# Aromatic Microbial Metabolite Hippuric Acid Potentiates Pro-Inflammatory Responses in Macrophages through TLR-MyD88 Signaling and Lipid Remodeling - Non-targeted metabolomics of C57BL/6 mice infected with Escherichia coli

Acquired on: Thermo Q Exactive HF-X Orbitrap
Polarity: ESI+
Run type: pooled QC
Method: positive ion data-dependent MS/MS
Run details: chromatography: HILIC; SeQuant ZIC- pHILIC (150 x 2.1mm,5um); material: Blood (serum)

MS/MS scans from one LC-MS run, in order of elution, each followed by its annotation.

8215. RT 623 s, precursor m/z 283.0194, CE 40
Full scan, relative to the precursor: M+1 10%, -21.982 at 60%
strong (>30%): 283.0191 [C6H13NaO9P+ (precursor)]
medium (5-30%): 89.0600 [C4H9O2+] 185.0422 [C6H10NaO5+] 265.0091 [C6H11NaO8P+] 193.1339 202.9586 [C2H4O9P+] 133.0864 120.9668 264.9215 203.0525 [C6H12NaO6+]
weak (<5%): 201.2122
Annotation: C6H13NaO9P+; most likely C6H13O9P as [M+Na]+. No structure assigned.
Possible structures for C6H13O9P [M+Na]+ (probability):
  glucopyranose 3-phosphate, O=P(O)(O)OC1C(O)C(O)OC(CO)C1O: 0.05
  Glucose 6-phosphate, O=P(O)(O)OCC1OC(O)C(O)C(O)C1O: 0.04
  O=P(O)(O)OC1C(O)OC(CO)C(O)C1O: 0.03
  none of these: 0.88

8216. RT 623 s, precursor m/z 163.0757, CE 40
strong (>30%): 105.0338 [C7H5O+]
medium (5-30%): 163.0754 [C10H11O2+ (precursor)] 57.0702 89.0599 145.0653 [C10H9O+] 121.9573 135.0442 [C8H7O2+]
weak (<5%): 121.1013 55.0545 [C4H7+] 95.0498 [C6H7O+] 117.0700 [C9H9+] 107.0859 79.0544 135.0807 133.0285 91.0545 101.0964 77.0390 107.0698 147.0805 135.1169 69.0338 83.0861
Annotation: Ion formula C10H11O2+; adduct and structure open.
Possible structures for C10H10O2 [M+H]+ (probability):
  Benzoylacetone, CC(=O)CC(=O)c1ccccc1: 0.48
  Allyl benzoate, C=CCOC(=O)c1ccccc1: 0.10
  none of these: 0.42

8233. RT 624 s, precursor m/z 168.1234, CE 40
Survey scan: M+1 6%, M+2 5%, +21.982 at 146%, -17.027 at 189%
strong (>30%): 89.0599 [C4H9O2+] 151.0969 [C6H15O4+]
medium (5-30%): 98.0602 123.0112 150.0551 133.0860 [C6H13O3+] 71.0858 [C5H11+] 95.0604 58.0655
weak (<5%): 81.0702 107.0706 69.9016
Annotation: Ion formula C6H18NO4+; adduct and structure open. Class: Organooxygen compounds.

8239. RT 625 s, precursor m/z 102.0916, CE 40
strong (>30%): 102.0917 [C5H12NO+ (precursor)] 74.0965 [C4H12N+]
medium (5-30%): 74.0602 [C3H8NO+] 60.0812 [C3H10N+] 56.0498 [C3H6N+] 58.0655 [C3H8N+] 84.0446 59.0608 60.0446 [C2H6NO+] 85.0285
Annotation: Ion formula C5H12NO+; adduct and structure open. Class: Carboxylic acids and derivatives.

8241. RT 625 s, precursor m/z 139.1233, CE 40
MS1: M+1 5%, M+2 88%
strong (>30%): 139.1233 [C8H15N2+ (precursor)]
medium (5-30%): 111.0919 [C6H11N2+] 98.0967 [C6H12N+]
weak (<5%): 70.0652 [C4H8N+] 81.0698 [C6H9+] 92.0904 110.0839
Annotation: Ion formula C8H15N2+; adduct and structure open.
